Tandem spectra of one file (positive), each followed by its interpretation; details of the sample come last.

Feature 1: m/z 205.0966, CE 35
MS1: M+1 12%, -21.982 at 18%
205.0964 Th, 100 [precursor]
187.0859 Th, 69 [C11H11N2O+ (H2O lost)]
161.0702 Th, 18 [C9H9N2O+ (C2H4O lost)]
149.0703 Th, 16 [C8H9N2O+ (C3H4O lost)]
132.0438 Th, 28 [C8H6NO+ (C3H7NO lost)]
57.0332 Th, 3 [C3H5O+]
56.0490 Th, 2
Call: Composition C11H13N2O2+; not identified further. Estimated probability 1.00. RT = 4.8 min

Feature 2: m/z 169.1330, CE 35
169.1327 Th, 53 [precursor]
152.1060 Th, 6 [C9H14NO+ (NH3 lost)]
124.1114 Th, 4
112.0863 Th, 13
70.0647 Th, 100 [C4H8N+ (C5H9NO lost)]
Call: Composition C9H17N2O+; not identified further. Estimated probability 1.00. RT = 3.9 min

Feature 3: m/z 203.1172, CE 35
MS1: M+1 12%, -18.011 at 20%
203.1170 Th, 100 [precursor]
161.0701 Th, 4 [C9H9N2O+ (C3H6 lost)]
149.0698 Th, 2 [C8H9N2O+ (C4H6 lost)]
134.0594 Th, 1 [C8H8NO+ (C4H7N lost)]
133.0515 Th, 1 [C8H7NO+•]
132.0437 Th, 4 [C8H6NO+ (C4H9N lost)]
109.0753 Th, 4 [C6H9N2+ (C6H6O lost)]
85.9639 Th, 1
63.0849 Th, 1
56.0034 Th, 1
53.9664 Th, 1
Call: Composition C12H15N2O+; not identified further. Estimated probability 0.99. RT = 3.3 min

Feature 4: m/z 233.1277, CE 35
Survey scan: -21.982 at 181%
233.1274 Th, 96 [precursor]
215.1170 Th, 100 [C13H15N2O+ (H2O lost)]
187.1221 Th, 82 [C12H15N2+ (CH2O2 lost)]
160.0986 Th, 32 [C10H12N2+•]
133.0752 Th, 14 [C8H9N2+]
123.1498 Th, 10
Call: C13H17N2O2+; most likely C13H16N2O2 as [M+H]+. No structure assigned. Estimated probability 0.99. RT = 3.6 min

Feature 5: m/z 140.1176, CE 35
140.1175 Th, 100 [precursor]
123.0911 Th, 24 [C7H11N2+ (NH3 lost)]
122.1147 Th, 21
99.0910 Th, 25 [C5H11N2+ (C2H3N lost)]
83.0598 Th, 60 [C4H7N2+ (C3H7N lost)]
82.0647 Th, 91 [C5H8N+ (C2H6N2 lost)]
75.9204 Th, 22
72.0795 Th, 20 [C4H10N+ (C3H4N2 lost)]
57.9346 Th, 20
55.0539 Th, 56 [C4H7+ (C3H7N3 lost)]
Call: Composition C7H14N3+; not identified further. Estimated probability 0.96. RT = 3.6 min.
Chance of each structure for C7H13N3 [M+H]+: 1,2,3,4,4a,5,6,7-octahydropyrido[3,2-d]pyrimidine, C1=C2NCNCC2NCC1: 0.13 | 3-methyl-5-propylimidazol-4-amine, CCCc1ncn(C)c1N: 0.03 | other: 0.84

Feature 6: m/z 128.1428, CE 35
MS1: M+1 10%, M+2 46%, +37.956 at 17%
128.1427 Th, 100 [precursor]
100.1220 Th, 5
83.0850 Th, 54 [C6H11+ (C2H7N lost)]
62.0401 Th, 5
55.0539 Th, 97 [C4H7+ (C4H11N lost)]
Call: Composition C8H18N+; not identified further. Estimated probability 1.00. RT = 3.2 min

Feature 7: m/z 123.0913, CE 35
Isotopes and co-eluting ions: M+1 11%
123.0911 Th, 100 [precursor]
104.8848 Th, 2
95.0598 Th, 20 [C5H7N2+ (C2H4 lost)]
83.0555 Th, 6
82.0647 Th, 9 [C5H8N+ (C2H3N lost)]
82.0521 Th, 7
82.0477 Th, 5
81.0443 Th, 4 [C4H5N2+ (C3H6 lost)]
80.0490 Th, 6 [C5H6N+ (C2H5N lost)]
79.0539 Th, 2 [C6H7+ (CH4N2 lost)]
68.0490 Th, 2 [C4H6N+ (C3H5N lost)]
67.0413 Th, 5
55.0540 Th, 2 [C4H7+ (C3H4N2 lost)]
51.9268 Th, 2
Call: Composition C7H11N2+; not identified further. Estimated probability 1.00. RT = 3.7 min

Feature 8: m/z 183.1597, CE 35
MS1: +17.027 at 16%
113.9631 Th, 6
112.0862 Th, 16 [C5H10N3+ (C4H9N lost)]
70.0647 Th, 100 [C4H8N+]
Call: Composition C9H19N4+; not identified further. Estimated probability 0.99. RT = 3.3 min

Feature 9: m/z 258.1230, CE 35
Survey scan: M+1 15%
198.0904 Th, 100 [C13H12NO+ (CH4N2O lost)]
196.0749 Th, 5 [C13H10NO+ (CH6N2O lost)]
Call: Best ion formula, uncertain: C14H16N3O2+. Estimated probability 0.52. RT = 4.2 min

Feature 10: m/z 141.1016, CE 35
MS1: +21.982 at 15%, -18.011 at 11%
141.1015 Th, 85 [precursor]
116.9714 Th, 13
97.0643 Th, 100 [C6H9O+ (CH4N2 lost)]
57.9345 Th, 15
55.0539 Th, 13 [C4H7+ (C3H6N2O lost)]
53.9716 Th, 10
50.9524 Th, 12
Call: Composition C7H13N2O+; not identified further. Estimated probability 0.95. RT = 4.7 min

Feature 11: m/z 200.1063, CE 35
200.1060 Th, 98 [precursor]
193.1320 Th, 7
156.0801 Th, 100 [C11H10N+ (C2H4O lost)]
145.0430 Th, 8
57.0696 Th, 12 [C4H9+]
52.9107 Th, 7
Call: Composition C13H14NO+; not identified further. Estimated probability 0.98. RT = 3.3 min

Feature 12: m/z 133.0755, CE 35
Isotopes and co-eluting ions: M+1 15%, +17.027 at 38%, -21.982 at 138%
133.0753 Th, 100 [precursor]
118.0518 Th, 6 [C7H6N2+•]
92.0490 Th, 4 [C6H6N+ (C2H3N lost)]
88.9752 Th, 3
79.0538 Th, 3 [C6H7+ (C2H2N2 lost)]
Call: Composition C8H9N2+; not identified further. Estimated probability 1.00. RT = 4.0 min

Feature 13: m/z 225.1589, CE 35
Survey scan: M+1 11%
225.1589 Th, 100 [precursor]
207.1484 Th, 74 [C12H19N2O+ (H2O lost)]
179.1535 Th, 19 [C11H19N2+ (CH2O2 lost)]
151.1228 Th, 3
135.0912 Th, 2
124.0988 Th, 5
123.0912 Th, 5 [C7H11N2+]
110.0833 Th, 8
109.0755 Th, 9 [C6H9N2+]
96.0677 Th, 12
95.0598 Th, 8 [C5H7N2+]
53.0728 Th, 3
Call: C12H21N2O2+; most likely C12H20N2O2 as [M+H]+. No structure assigned. Estimated probability 0.98. RT = 3.3 min.
Chance of each structure for C12H20N2O2 [M+H]+: 8-(1-methylimidazol-2-yl)octanoic acid, Cn1ccnc1CCCCCCCC(=O)O: 0.50 | other: 0.50

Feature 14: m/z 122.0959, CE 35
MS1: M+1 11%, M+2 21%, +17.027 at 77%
122.0958 Th, 100 [precursor]
119.9480 Th, 1
107.0724 Th, 6 [C7H9N+•]
106.0647 Th, 2 [C7H8N+ (CH4 lost)]
95.0486 Th, 2
94.0646 Th, 2 [C6H8N+ (C2H4 lost)]
92.8704 Th, 2
81.0695 Th, 2 [C6H9+ (C2H3N lost)]
79.0538 Th, 8 [C6H7+ (C2H5N lost)]
56.0197 Th, 1
53.0383 Th, 3 [C4H5+ (C4H7N lost)]
Call: C8H12N+; most likely C8H11N as [M+H]+. No structure assigned. Estimated probability 0.96. RT = 3.2 min.
Chance of each structure for C8H11N [M+H]+: 2,4,6-Trimethylpyridine, Cc1cc(C)nc(C)c1: 0.51 | 2,3,6-trimethylpyridine, Cc1ccc(C)c(C)n1: 0.06 | other: 0.43

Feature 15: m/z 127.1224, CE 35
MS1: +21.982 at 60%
127.1223 Th, 100 [precursor]
110.0962 Th, 4 [C7H12N+ (NH3 lost)]
109.1334 Th, 4
96.0803 Th, 57 [C6H10N+ (CH5N lost)]
85.0756 Th, 41 [C4H9N2+ (C3H6 lost)]
79.0538 Th, 7
70.0647 Th, 7 [C4H8N+ (C3H7N lost)]
69.0695 Th, 16 [C5H9+ (C2H6N2 lost)]
55.0539 Th, 19 [C4H7+ (C3H8N2 lost)]
Call: C7H15N2+; most likely C7H14N2 as [M+H]+. No structure assigned. Likely class: Organonitrogen compounds. Estimated probability 0.86. RT = 3.5 min

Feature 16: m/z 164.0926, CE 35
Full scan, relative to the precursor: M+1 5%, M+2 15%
164.0924 Th, 100 [precursor]
154.9988 Th, 3
147.0659 Th, 45 [C7H7N4+ (NH3 lost)]
136.0869 Th, 3
123.0659 Th, 3 [C5H7N4+ (C2H3N lost)]
122.0707 Th, 16 [C6H8N3+ (CH2N2 lost)]
106.0395 Th, 14 [C5H4N3+ (C2H6N2 lost)]
84.9659 Th, 3
81.0443 Th, 3 [C4H5N2+ (C3H5N3 lost)]
79.0286 Th, 7 [C4H3N2+ (C3H7N3 lost)]
53.0418 Th, 3
Call: Composition C7H10N5+; not identified further. Estimated probability 1.00. RT = 3.7 min

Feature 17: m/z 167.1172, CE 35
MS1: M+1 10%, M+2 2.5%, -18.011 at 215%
167.1171 Th, 72 [precursor]
123.0910 Th, 9 [C7H11N2+ (C2H4O lost)]
121.0755 Th, 3
110.0833 Th, 8
109.0754 Th, 100 [C6H9N2+ (C3H6O lost)]
107.0596 Th, 5 [C6H7N2+ (C3H8O lost)]
84.9594 Th, 3
Call: C9H15N2O+; most likely C9H14N2O as [M+H]+. No structure assigned. Estimated probability 0.73. RT = 3.2 min

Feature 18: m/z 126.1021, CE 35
126.1019 Th, 49 [precursor]
108.0438 Th, 51
85.0755 Th, 90 [C4H9N2+ (C2H3N lost)]
84.0552 Th, 35 [C3H6N3+ (C3H6 lost)]
81.0330 Th, 94
80.0490 Th, 70 [C5H6N+ (CH6N2 lost)]
71.0124 Th, 91
70.0647 Th, 48 [C4H8N+ (C2H4N2 lost)]
68.9968 Th, 32
68.0490 Th, 43 [C4H6N+ (C2H6N2 lost)]
56.0491 Th, 89 [C3H6N+ (C3H6N2 lost)]
55.0539 Th, 39 [C4H7+ (C2H5N3 lost)]
54.0335 Th, 52 [C3H4N+ (C3H8N2 lost)]
53.0382 Th, 100 [C4H5+ (C2H7N3 lost)]
Call: Composition C6H12N3+; not identified further. Estimated probability 1.00. RT = 3.7 min

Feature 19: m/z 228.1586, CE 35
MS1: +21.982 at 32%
172.1324 Th, 100 [C9H18NO2+ (C3H4O lost)]
154.1220 Th, 57 [C9H16NO+ (C3H6O2 lost)]
126.0908 Th, 26 [C7H12NO+]
109.1006 Th, 23 [C8H13+]
84.0803 Th, 19 [C5H10N+]
80.8821 Th, 10
67.8842 Th, 12
57.0216 Th, 10
56.0491 Th, 33 [C3H6N+]
Call: Composition C12H22NO3+; not identified further. Estimated probability 0.98. RT = 4.0 min

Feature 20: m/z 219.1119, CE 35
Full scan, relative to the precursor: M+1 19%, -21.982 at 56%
219.1118 Th, 100 [precursor]
214.0921 Th, 3
209.0360 Th, 3
201.1014 Th, 11 [C12H13N2O+ (H2O lost)]
161.0702 Th, 11 [C9H9N2O+ (C3H6O lost)]
149.0702 Th, 77 [C8H9N2O+ (C4H6O lost)]
132.0436 Th, 26 [C8H6NO+ (C4H9NO lost)]
71.0487 Th, 11 [C4H7O+]
59.0788 Th, 3
57.9816 Th, 3
57.9172 Th, 3
Call: C12H15N2O2+; most likely C12H14N2O2 as [M+H]+. No structure assigned. Estimated probability 0.75. RT = 4.1 min

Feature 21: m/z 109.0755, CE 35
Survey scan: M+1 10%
109.0754 Th, 100 [precursor]
96.0440 Th, 1
94.0520 Th, 6 [C5H6N2+•]
92.0489 Th, 4 [C6H6N+ (NH3 lost)]
82.0646 Th, 6 [C5H8N+ (HCN lost)]
77.0776 Th, 1
74.0648 Th, 1
68.0490 Th, 2 [C4H6N+ (C2H3N lost)]
67.0412 Th, 4
65.0382 Th, 2 [C5H5+ (CH4N2 lost)]
Call: C6H9N2+; most likely C6H8N2 as [M+H]+. No structure assigned. Likely class: Pyridines and derivatives. Estimated probability 0.89. RT = 4.5 min.
Chance of each structure for C6H8N2 [M+H]+: 1-methylpyridin-4(1H)-imine, Cn1ccc(=N)cc1: 0.25 | other: 0.75

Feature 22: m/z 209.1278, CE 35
209.1275 Th, 100 [precursor]
191.1172 Th, 56 [C11H15N2O+ (H2O lost)]
163.1221 Th, 35 [C10H15N2+ (CH2O2 lost)]
135.0910 Th, 20 [C8H11N2+ (C3H6O2 lost)]
102.8623 Th, 17
102.0685 Th, 19
96.9935 Th, 18
88.8963 Th, 19
Call: Composition C11H17N2O2+; not identified further. Estimated probability 0.96. RT = 4.4 min

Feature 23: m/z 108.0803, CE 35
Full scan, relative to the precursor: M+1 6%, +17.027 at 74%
108.0802 Th, 100 [precursor]
93.0568 Th, 12 [C6H7N+•]
67.0539 Th, 5 [C5H7+ (C2H3N lost)]
65.0382 Th, 9 [C5H5+ (C2H5N lost)]
55.0769 Th, 4
53.0383 Th, 4 [C4H5+ (C3H5N lost)]
Call: Composition C7H10N+; not identified further. Likely class: Pyridines and derivatives. Estimated probability 1.00. RT = 4.0 min

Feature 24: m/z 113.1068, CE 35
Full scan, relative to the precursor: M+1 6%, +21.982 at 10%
113.1067 Th, 100 [precursor]
82.0647 Th, 16 [C5H8N+ (CH5N lost)]
72.0804 Th, 4 [C4H10N+ (C2H3N lost)]
70.0647 Th, 18 [C4H8N+ (C2H5N lost)]
58.0648 Th, 2 [C3H8N+ (C3H5N lost)]
56.0491 Th, 8 [C3H6N+ (C3H7N lost)]
55.0539 Th, 22 [C4H7+ (C2H6N2 lost)]
54.0336 Th, 1 [C3H4N+ (C3H9N lost)]
Call: C6H13N2+; most likely C6H12N2 as [M+H]+. No structure assigned. Estimated probability 0.95. RT = 3.9 min

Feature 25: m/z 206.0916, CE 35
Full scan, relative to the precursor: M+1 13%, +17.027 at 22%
206.0913 Th, 36 [precursor]
188.0809 Th, 100 [C10H10N3O+ (H2O lost)]
160.0862 Th, 84 [C9H10N3+ (CH2O2 lost)]
145.1850 Th, 9
142.9286 Th, 9
133.0628 Th, 15 [C7H7N3+•]
116.0522 Th, 11
110.8404 Th, 8
88.0211 Th, 16
73.8785 Th, 8
Call: C10H12N3O2+; most likely C10H11N3O2 as [M+H]+. No structure assigned. Estimated probability 0.98. RT = 3.4 min.
Chance of each structure for C10H11N3O2 [M+H]+: 4-(1H-imidazo[4,5-b]pyridin-2-yl)butanoic acid, O=C(O)CCCc1nc2ncccc2[nH]1: 0.46 | other: 0.54

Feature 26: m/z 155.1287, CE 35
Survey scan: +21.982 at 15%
155.1284 Th, 100 [precursor]
138.9565 Th, 5
137.1067 Th, 8
113.1068 Th, 7 [C6H13N2+ (CH2N2 lost)]
113.0815 Th, 15 [C4H9N4+ (C3H6 lost)]
112.0738 Th, 47
111.0657 Th, 5 [C4H7N4+ (C3H8 lost)]
90.0598 Th, 5
84.0804 Th, 11 [C5H10N+ (C2H5N3 lost)]
73.0757 Th, 8 [C3H9N2+ (C4H6N2 lost)]
72.0803 Th, 19 [C4H10N+ (C3H5N3 lost)]
55.0539 Th, 6 [C4H7+]
Call: C7H15N4+; most likely C7H14N4 as [M+H]+. No structure assigned. Estimated probability 0.97. RT = 4.2 min

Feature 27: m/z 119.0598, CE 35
119.0598 Th, 100 [precursor]
112.0230 Th, 3
103.8973 Th, 2
92.0490 Th, 8 [C6H6N+ (HCN lost)]
65.0380 Th, 4 [C5H5+ (C2H2N2 lost)]
Call: C7H7N2+; most likely C7H6N2 as [M+H]+. No structure assigned. Estimated probability 0.97. RT = 4.6 min.
Chance of each structure for C7H6N2 [M+H]+: 7-Azaindole, c1cnc2[nH]ccc2c1: 0.43 | Indazole, c1ccc2[nH]ncc2c1: 0.03 | other: 0.54

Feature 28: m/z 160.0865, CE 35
160.0862 Th, 60 [precursor]
143.0598 Th, 100 [C9H7N2+ (NH3 lost)]
134.0591 Th, 6
118.0647 Th, 6 [C8H8N+ (CH2N2 lost)]
116.0489 Th, 15 [C8H6N+ (CH4N2 lost)]
103.9726 Th, 6
101.9174 Th, 5
93.0361 Th, 7
Call: C9H10N3+; most likely C9H9N3 as [M+H]+. No structure assigned. Estimated probability 0.96. RT = 4.8 min.
Chance of each structure for C9H9N3 [M+H]+: 1H-indole-3-carboximidamide, N=C(N)c1c[nH]c2ccccc12: 0.27 | other: 0.73

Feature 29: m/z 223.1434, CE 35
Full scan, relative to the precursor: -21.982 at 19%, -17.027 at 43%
223.1430 Th, 100 [precursor]
205.1327 Th, 50 [C12H17N2O+ (H2O lost)]
163.1222 Th, 52 [C10H15N2+ (C2H4O2 lost)]
109.0989 Th, 10
86.9321 Th, 12
73.0280 Th, 29 [C3H5O2+]
Call: Composition C12H19N2O2+; not identified further. Estimated probability 0.98. RT = 3.9 min

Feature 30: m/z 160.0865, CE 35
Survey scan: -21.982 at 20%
160.0862 Th, 100 [precursor]
143.0596 Th, 53 [C9H7N2+ (NH3 lost)]
130.0393 Th, 7 [C7H4N3+ (C2H6 lost)]
101.8623 Th, 5
73.0545 Th, 4
Call: C9H10N3+; most likely C9H9N3 as [M+H]+. No structure assigned. Estimated probability 0.91. RT = 4.4 min.
Chance of each structure for C9H9N3 [M+H]+: 4-methyl-2-quinazolinamine, Cc1nc(N)nc2ccccc12: 0.10 | other: 0.90

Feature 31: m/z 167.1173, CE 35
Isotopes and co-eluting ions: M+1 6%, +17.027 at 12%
167.1171 Th, 100 [precursor]
149.1067 Th, 20 [C9H13N2+ (H2O lost)]
147.0908 Th, 3
123.0910 Th, 4 [C7H11N2+ (C2H4O lost)]
110.0833 Th, 5
109.0757 Th, 5 [C6H9N2+ (C3H6O lost)]
105.0695 Th, 2 [C8H9+ (CH6N2O lost)]
84.9592 Th, 7
70.0647 Th, 3 [C4H8N+ (C5H7NO lost)]
59.9314 Th, 2
56.9646 Th, 2
50.0135 Th, 2
Call: C9H15N2O+; most likely C9H14N2O as [M+H]+. No structure assigned. Estimated probability 0.95. RT = 4.3 min

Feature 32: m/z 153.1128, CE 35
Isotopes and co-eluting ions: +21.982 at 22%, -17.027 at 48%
153.1129 Th, 100 [precursor]
135.0545 Th, 44
109.0758 Th, 24 [C6H9N2+ (CH4N2 lost)]
107.0599 Th, 26 [C6H7N2+ (CH6N2 lost)]
95.0486 Th, 25
94.0647 Th, 85 [C6H8N+ (CH5N3 lost)]
67.0539 Th, 69 [C5H7+ (C2H6N4 lost)]
51.9399 Th, 24
Call: Composition C7H13N4+; not identified further. Estimated probability 0.93. RT = 3.7 min.
Chance of each structure for C7H12N4 [M+H]+: 5,8-dimethyl-1,2-dihydro-1,2,4-triazocin-3-amine, Cc1ccc(C)[nH][nH]c(N)n1: 0.20 | 4-(aminomethyl)-1-methylpyrrole-2-carboximidamide, Cn1cc(CN)cc1C(=N)N: 0.06 | 4-azidobicyclo[2.2.1]heptan-1-amine, [N-]=[N+]=NC12CCC(N)(CC1)C2: 0.05 | N'-amino-1,5-dimethylpyrrole-2-carboximidamide, Cc1ccc(C(N)=NN)n1C: 0.03 | other: 0.66

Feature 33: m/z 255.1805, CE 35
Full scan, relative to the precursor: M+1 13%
255.1805 Th, 7 [precursor]
195.1481 Th, 3
112.0863 Th, 28 [C5H10N3+]
70.0647 Th, 100 [C4H8N+]
Call: Composition C12H23N4O2+; not identified further. Estimated probability 0.96. RT = 4.5 min

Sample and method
Organism or sample type: Homo sapiens
Mass spectrometer: Obitrap ID-X Tribrid
Study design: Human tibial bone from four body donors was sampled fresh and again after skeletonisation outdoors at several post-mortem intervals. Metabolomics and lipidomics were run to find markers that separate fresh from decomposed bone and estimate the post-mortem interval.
This injection: material: tibial bone; method: HILIC, positive ESI, metabolomics; decomposition stage: Skeletonised; clinical group: deceased body donor; time: 219 days post-mortem
Title: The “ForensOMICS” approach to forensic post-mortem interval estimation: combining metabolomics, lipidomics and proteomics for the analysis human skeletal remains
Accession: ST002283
